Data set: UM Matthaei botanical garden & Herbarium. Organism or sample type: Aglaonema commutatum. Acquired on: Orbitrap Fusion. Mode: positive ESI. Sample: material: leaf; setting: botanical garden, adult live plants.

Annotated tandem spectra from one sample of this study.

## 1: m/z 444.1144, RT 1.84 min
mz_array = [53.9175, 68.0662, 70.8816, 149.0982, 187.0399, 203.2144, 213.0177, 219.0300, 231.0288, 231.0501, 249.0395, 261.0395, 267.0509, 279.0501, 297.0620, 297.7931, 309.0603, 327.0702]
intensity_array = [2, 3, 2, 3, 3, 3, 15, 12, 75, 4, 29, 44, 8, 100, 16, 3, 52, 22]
Best formula C18H18O12 as [M+NH4]+; not identified further.
Peak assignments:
219.0300: C11H7O5+
231.0288: C12H7O5+
231.0501: C9H11O7+
249.0395: C12H9O6+
261.0395: C13H9O6+
267.0509: C12H11O7+
279.0501: C13H11O7+
297.0620: C13H13O8+
309.0603: C14H13O8+
327.0702: C14H15O9+

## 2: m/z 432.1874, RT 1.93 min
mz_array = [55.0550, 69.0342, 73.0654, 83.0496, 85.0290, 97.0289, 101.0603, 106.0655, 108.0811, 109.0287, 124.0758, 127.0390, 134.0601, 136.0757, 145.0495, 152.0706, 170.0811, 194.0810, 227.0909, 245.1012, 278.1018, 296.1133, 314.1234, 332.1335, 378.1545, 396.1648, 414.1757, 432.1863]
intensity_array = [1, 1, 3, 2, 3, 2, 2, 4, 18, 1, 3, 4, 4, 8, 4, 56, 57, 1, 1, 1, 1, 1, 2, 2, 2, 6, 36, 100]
Composition C19H30NO10+; not identified further.
Peak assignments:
73.0654: C4H9O+
83.0496: C5H7O+
85.0290: C4H5O2+
106.0655: C7H8N+
108.0811: C7H10N+
124.0758: C7H10NO+
127.0390: C6H7O3+
134.0601: C8H8NO+
136.0757: C8H10NO+
145.0495: C6H9O4+
152.0706: C8H10NO2+
170.0811: C8H12NO3+
396.1648: C19H26NO8+
414.1757: C19H28NO9+
432.1863: precursor

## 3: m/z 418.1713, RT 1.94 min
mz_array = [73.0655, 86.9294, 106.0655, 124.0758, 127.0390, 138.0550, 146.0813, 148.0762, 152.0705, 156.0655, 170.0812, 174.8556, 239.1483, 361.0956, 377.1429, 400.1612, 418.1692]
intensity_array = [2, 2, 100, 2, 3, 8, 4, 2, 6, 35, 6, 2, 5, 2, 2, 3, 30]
Ion formula probably C18H28NO10+.
Peak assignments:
106.0655: C7H8N+
138.0550: C7H8NO2+
146.0813: C6H12NO3+
152.0705: C8H10NO2+
156.0655: C7H10NO3+
170.0812: C8H12NO3+
239.1483: C10H23O6+
418.1692: precursor

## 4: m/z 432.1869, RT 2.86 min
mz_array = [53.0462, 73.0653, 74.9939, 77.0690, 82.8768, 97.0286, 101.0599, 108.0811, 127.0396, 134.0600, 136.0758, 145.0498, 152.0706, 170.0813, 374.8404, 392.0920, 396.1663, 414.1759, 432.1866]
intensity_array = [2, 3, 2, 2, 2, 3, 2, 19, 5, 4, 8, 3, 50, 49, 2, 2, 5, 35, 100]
Composition C19H30NO10+; not identified further.
Peak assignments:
73.0653: C4H9O+
97.0286: C5H5O2+
101.0599: C5H9O2+
108.0811: C7H10N+
127.0396: C6H7O3+
134.0600: C8H8NO+
136.0758: C8H10NO+
145.0498: C6H9O4+
152.0706: C8H10NO2+
170.0813: C8H12NO3+
396.1663: C19H26NO8+
414.1759: C19H28NO9+
432.1866: precursor

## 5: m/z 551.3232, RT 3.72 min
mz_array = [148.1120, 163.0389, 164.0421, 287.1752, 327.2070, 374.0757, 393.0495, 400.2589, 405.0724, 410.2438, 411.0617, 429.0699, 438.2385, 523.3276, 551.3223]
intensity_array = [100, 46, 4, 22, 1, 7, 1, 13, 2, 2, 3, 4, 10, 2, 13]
Likely formula C31H42N4O5 ([M+H]+, ion C31H43N4O5+).
Peak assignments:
148.1120: C10H14N+
163.0389: C9H7O3+
287.1752: C17H23N2O2+
400.2589: C23H34N3O3+
438.2385: C25H32N3O4+
551.3223: precursor
Structure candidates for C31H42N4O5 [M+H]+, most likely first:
0.04 CCC(C)C1NC(=O)C(NC(=O)C(Cc2ccccc2)N(C)C)C(C(C)C)Oc2ccc(c(O)c2)C=CNC1=O (in silico)
0.04 CC(C)CC1NC(=O)C(NC(=O)C(Cc2ccccc2)N(C)C)C(C(C)C)Oc2ccc(cc2O)C=CNC1=O (in silico)
0.03 CCC(C)C1NC(=O)C(NC(=O)C(Cc2ccccc2)N(C)C)C(C(C)C)Oc2ccc(cc2O)C=CNC1=O (in silico)
0.89 something else

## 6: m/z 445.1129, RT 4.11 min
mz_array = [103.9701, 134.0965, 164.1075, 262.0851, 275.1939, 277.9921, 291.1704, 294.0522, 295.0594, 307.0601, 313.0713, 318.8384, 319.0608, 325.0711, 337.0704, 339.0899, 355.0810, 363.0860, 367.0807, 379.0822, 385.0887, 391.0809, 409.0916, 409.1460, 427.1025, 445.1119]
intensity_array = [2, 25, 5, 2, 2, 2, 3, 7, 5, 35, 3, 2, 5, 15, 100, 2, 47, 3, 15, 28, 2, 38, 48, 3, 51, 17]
Composition C22H21O10+; not identified further.
Peak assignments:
295.0594: C17H11O5+
307.0601: C18H11O5+
319.0608: C19H11O5+
325.0711: C18H13O6+
337.0704: C19H13O6+
355.0810: C19H15O7+
367.0807: C20H15O7+
379.0822: C21H15O7+
391.0809: C22H15O7+
409.0916: C22H17O8+
427.1025: C22H19O9+
445.1119: precursor

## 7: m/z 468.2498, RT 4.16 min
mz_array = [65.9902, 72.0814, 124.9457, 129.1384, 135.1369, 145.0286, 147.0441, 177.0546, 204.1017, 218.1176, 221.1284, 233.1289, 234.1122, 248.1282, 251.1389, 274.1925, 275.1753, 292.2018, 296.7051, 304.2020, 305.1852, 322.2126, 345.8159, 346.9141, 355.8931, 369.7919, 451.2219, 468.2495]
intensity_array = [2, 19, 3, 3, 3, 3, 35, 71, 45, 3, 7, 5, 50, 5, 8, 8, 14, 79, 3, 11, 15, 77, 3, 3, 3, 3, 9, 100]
Composition C26H34N3O5+; not identified further.
Peak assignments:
72.0814: C4H10N+
129.1384: C7H17N2+
145.0286: C9H5O2+
147.0441: C9H7O2+
177.0546: C10H9O3+
204.1017: C12H14NO2+
221.1284: C12H17N2O2+
233.1289: C13H17N2O2+
234.1122: C13H16NO3+
248.1282: C14H18NO3+
251.1389: C13H19N2O3+
274.1925: C16H24N3O+
275.1753: C16H23N2O2+
292.2018: C16H26N3O2+
304.2020: C17H26N3O2+
305.1852: C17H25N2O3+
322.2126: C17H28N3O3+
451.2219: C26H31N2O5+
468.2495: precursor

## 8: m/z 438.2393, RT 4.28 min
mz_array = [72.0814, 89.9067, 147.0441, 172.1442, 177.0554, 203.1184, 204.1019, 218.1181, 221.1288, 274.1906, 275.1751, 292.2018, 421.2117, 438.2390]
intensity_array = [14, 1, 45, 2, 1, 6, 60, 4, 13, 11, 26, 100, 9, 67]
Composition C25H32N3O4+; not identified further.
Peak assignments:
72.0814: C4H10N+
147.0441: C9H7O2+
203.1184: C12H15N2O+
204.1019: C12H14NO2+
218.1181: C13H16NO2+
221.1288: C12H17N2O2+
274.1906: C16H24N3O+
275.1751: C16H23N2O2+
292.2018: C16H26N3O2+
421.2117: C25H29N2O4+
438.2390: precursor

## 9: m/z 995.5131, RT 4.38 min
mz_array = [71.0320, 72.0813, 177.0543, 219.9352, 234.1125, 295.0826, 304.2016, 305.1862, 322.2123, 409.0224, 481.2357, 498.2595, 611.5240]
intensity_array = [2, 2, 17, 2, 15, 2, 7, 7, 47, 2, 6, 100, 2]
Composition C54H71N6O12+; not identified further.
Peak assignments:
177.0543: C10H9O3+
234.1125: C13H16NO3+
304.2016: C17H26N3O2+
305.1862: C17H25N2O3+
322.2123: C17H28N3O3+
498.2595: C27H36N3O6+

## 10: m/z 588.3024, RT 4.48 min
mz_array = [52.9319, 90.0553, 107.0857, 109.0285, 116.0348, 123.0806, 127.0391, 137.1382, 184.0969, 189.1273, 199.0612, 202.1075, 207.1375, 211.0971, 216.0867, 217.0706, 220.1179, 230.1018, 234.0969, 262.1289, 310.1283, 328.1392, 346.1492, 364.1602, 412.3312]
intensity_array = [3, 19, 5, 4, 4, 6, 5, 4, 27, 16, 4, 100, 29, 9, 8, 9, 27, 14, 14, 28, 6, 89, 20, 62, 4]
Composition C28H46NO12+; not identified further.
Peak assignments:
90.0553: C3H8NO2+
107.0857: C8H11+
109.0285: C6H5O2+
116.0348: C4H6NO3+
123.0806: C8H11O+
127.0391: C6H7O3+
184.0969: C9H14NO3+
189.1273: C13H17O+
199.0612: C9H11O5+
202.1075: C9H16NO4+
207.1375: C13H19O2+
211.0971: C11H15O4+
216.0867: C9H14NO5+
217.0706: C9H13O6+
220.1179: C9H18NO5+
230.1018: C10H16NO5+
234.0969: C9H16NO6+
262.1289: C11H20NO6+
310.1283: C15H20NO6+
328.1392: C15H22NO7+
346.1492: C15H24NO8+
364.1602: C15H26NO9+

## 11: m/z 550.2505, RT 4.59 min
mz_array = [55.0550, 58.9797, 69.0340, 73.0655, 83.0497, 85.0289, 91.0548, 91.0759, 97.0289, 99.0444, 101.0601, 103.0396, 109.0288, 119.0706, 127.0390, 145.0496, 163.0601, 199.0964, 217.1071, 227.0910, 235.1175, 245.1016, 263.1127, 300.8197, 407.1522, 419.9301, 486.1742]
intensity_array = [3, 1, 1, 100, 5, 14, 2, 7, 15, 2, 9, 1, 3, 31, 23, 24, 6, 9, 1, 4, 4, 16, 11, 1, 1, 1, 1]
Likely formula C24H36O13 ([M+NH4]+, ion C24H40NO13+).
Peak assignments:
73.0655: C4H9O+
83.0497: C5H7O+
85.0289: C4H5O2+
91.0759: C4H11O2+
97.0289: C5H5O2+
101.0601: C5H9O2+
119.0706: C5H11O3+
127.0390: C6H7O3+
145.0496: C6H9O4+
163.0601: C6H11O5+
199.0964: C10H15O4+
227.0910: C11H15O5+
235.1175: C10H19O6+
245.1016: C11H17O6+
263.1127: C11H19O7+

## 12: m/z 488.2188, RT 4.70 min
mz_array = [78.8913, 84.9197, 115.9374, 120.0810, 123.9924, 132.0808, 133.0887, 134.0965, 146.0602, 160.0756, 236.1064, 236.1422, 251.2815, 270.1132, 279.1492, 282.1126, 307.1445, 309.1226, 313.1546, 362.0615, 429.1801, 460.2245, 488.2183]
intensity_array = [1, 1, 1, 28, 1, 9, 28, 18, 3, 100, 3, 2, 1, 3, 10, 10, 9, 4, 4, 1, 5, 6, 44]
Composition C28H30N3O5+; not identified further.
Peak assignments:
120.0810: C8H10N+
132.0808: C9H10N+
134.0965: C9H12N+
160.0756: C10H10NO+
279.1492: C18H19N2O+
282.1126: C17H16NO3+
307.1445: C19H19N2O2+
313.1546: C18H21N2O3+
429.1801: C26H25N2O4+
460.2245: C27H30N3O4+
488.2183: precursor
